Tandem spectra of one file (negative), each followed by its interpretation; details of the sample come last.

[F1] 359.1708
strong [> 10 %]: 50.9770 / 57.0346 [C3H5O-] / 59.0139 [C2H3O2-] / 87.0088 [C3H3O3-] / 113.0607 [C6H9O2-] / 292.1953 / 336.9888
Result: Composition C17H27O8-; not identified further. Observed at 7.0 min. CE 30.

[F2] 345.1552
strong [> 10 %]: 59.0138 [C2H3O2-] / 87.0090 [C3H3O3-] / 113.0613 [C6H9O2-] / 311.1428 / 345.1560 [C16H25O8- precursor]
Result: Composition C16H25O8-; not identified further. Observed at 7.0 min. CE 30.

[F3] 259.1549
strong [> 10 %]: 59.0139 [C2H3O2-] / 73.0296 [C3H5O2-] / 87.0085 [C3H3O3-] / 99.0451 [C5H7O2-] / 111.0820 [C7H11O-] / 127.0404 [C6H7O3-] / 143.0717 [C7H11O3-] / 154.8076 / 259.1549 [C13H23O5- precursor]
Result: Composition C13H23O5-; not identified further. Observed at 7.0 min. CE 30.

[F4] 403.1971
strong [> 10 %]: 57.0346 [C3H5O-] / 59.0138 [C2H3O2-] / 77.0117 / 87.0089 [C3H3O3-] / 95.0505 [C6H7O-] / 97.0660 [C6H9O-] / 99.0440 / 113.0604 [C6H9O2-] / 121.9753 / 158.8070
Result: Composition C19H31O9-; not identified further. Observed at 7.0 min. CE 30.

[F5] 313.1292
strong [> 10 %]: 59.0140 [C2H3O2-] / 73.0297 [C3H5O2-] / 87.0089 [C3H3O3-] / 133.0142 [C4H5O5-] / 143.0727 / 171.8159 / 237.1021
Result: Composition C15H21O7-; not identified further. This ion alone may not settle the call. Observed at 7.0 min. CE 30.

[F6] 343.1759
strong [> 10 %]: 59.0138 [C2H3O2-] / 91.9243 / 99.0450 [C5H7O2-]
Result: Composition C17H27O7-; not identified further. Observed at 7.0 min. CE 30.

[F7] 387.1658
strong [> 10 %]: 57.0348 [C3H5O-] / 59.0138 [C2H3O2-] / 87.0089 [C3H3O3-] / 212.1812
Result: Composition C18H27O9-; not identified further. Observed at 7.0 min. CE 30.

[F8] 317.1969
strong [> 10 %]: 57.0347 [C3H5O-] / 59.0139 [C2H3O2-] / 83.0901 / 87.0087 [C3H3O3-] / 99.0454 [C5H7O2-] / 113.0602 [C6H9O2-] / 257.1398 [C13H21O5- (loss of C3H8O)] / 317.1991 [C16H29O6- precursor]
Result: Composition C16H29O6-; not identified further. Observed at 7.0 min. CE 30.

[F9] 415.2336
strong [> 10 %]: 53.0531 / 59.0138 [C2H3O2-] / 87.0085 [C3H3O3-] / 139.9102 / 143.0711 [C7H11O3-] / 208.0199 / 258.7380 / 415.2281
Result: Composition C21H35O8-; not identified further. Observed at 7.0 min. CE 30.

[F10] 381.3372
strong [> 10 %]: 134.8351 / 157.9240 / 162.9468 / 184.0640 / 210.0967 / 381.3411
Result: Not annotated. Observed at 7.0 min. CE 30.

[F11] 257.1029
strong [> 10 %]: 57.0347 [C3H5O-] / 73.9838 / 78.9669 / 87.0090 [C3H3O3-] / 133.0900 / 137.0616 [C8H9O2-] / 153.0927 [C9H13O2-] / 155.0717 [C8H11O3-] / 213.1137 [C11H17O4- (loss of CO2)] / 257.1033 [C12H17O6- precursor]
Result: Composition C12H17O6-; not identified further. Observed at 7.0 min. CE 30.

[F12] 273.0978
strong [> 10 %]: 57.0345 [C3H5O-] / 59.0138 [C2H3O2-] / 87.0087 [C3H3O3-] / 112.1464 / 169.0879 [C9H13O3-] / 213.0774 [C10H13O5- (loss of C2H4O2)] / 255.1217 / 273.0974 [C12H17O7- precursor]
Result: Composition C12H17O7-; not identified further. Observed at 7.0 min. CE 30.

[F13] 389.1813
strong [> 10 %]: 59.0138 [C2H3O2-]
weak [≤ 10 %]: 87.0089 [C3H3O3-] / 99.0451 [C5H7O2-] / 348.2217
Result: Composition C18H29O9-; not identified further. Observed at 7.0 min. CE 30.

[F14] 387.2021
strong [> 10 %]: 57.0347 [C3H5O-] / 59.0139 [C2H3O2-] / 87.0088 [C3H3O3-] / 94.0473 / 95.1171 / 99.0453 [C5H7O2-] / 104.0841 / 112.0843 / 139.0761 [C8H11O2-] / 387.2025 [C19H31O8- precursor]
Result: Composition C19H31O8-; not identified further. Observed at 7.0 min. CE 30.

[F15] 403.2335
strong [> 10 %]: 57.0344 [C3H5O-] / 59.0137 [C2H3O2-] / 87.0086 [C3H3O3-] / 97.0660 [C6H9O-] / 113.0606 [C6H9O2-] / 135.1447 / 173.8381 / 391.8582
Result: Composition C20H35O8-; not identified further. Observed at 7.0 min. CE 30.

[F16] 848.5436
strong [> 10 %]: 263.2032 / 265.2172 [C17H29O2-] / 277.2185 / 289.2175 [C19H29O2-] / 291.2333 [C19H31O2-] / 301.2194 / 774.5087 [C44H73NO8P- (loss of C3H6O2)]
weak [≤ 10 %]: 224.0693 [C7H15NO5P-] / 275.2012 [C18H27O2-] / 303.2319
Result: Lipid: PC 37:7 (C45H76NO8P, [M+CH3COO]-). Observed at 7.0 min. CE 30.

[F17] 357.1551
strong [> 10 %]: 59.0138 [C2H3O2-] / 87.0087 [C3H3O3-] / 143.0715 [C7H11O3-] / 236.7937 / 309.3324
Result: Composition C17H25O8-; not identified further. Observed at 7.0 min. CE 30.

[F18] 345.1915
strong [> 10 %]: 57.0342 [C3H5O-] / 59.0138 [C2H3O2-] / 87.0087 [C3H3O3-] / 111.0462 / 113.0611 [C6H9O2-] / 241.9158
Result: Composition C17H29O7-; not identified further. Observed at 7.0 min. CE 30.

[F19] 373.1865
strong [> 10 %]: 57.0344 [C3H5O-] / 59.0138 [C2H3O2-] / 87.0086 [C3H3O3-] / 113.0604 [C6H9O2-] / 135.0350
Result: Composition C18H29O8-; not identified further. Observed at 7.1 min. CE 30.

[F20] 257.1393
strong [> 10 %]: 59.0139 [C2H3O2-] / 87.0087 [C3H3O3-] / 137.0613 [C8H9O2-] / 153.0918 [C9H13O2-] / 155.0720 [C8H11O3-] / 257.1394 [C13H21O5- precursor]
Result: Composition C13H21O5-; not identified further. Observed at 7.1 min. CE 30.

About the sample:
Species: Caenorhabditis elegans
Acquired on: Thermo Orbitrap ID-X Tribrid
Study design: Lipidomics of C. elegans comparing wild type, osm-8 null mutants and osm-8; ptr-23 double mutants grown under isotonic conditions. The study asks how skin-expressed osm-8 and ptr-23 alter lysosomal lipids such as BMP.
Material: whole worms (day 1 adults)
Method: negative mode lipidomics, C18
Medium: NGM plates with OP50, 51 mM NaCl
Genotype: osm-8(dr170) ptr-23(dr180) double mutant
Time: day 1 adult
Dataset: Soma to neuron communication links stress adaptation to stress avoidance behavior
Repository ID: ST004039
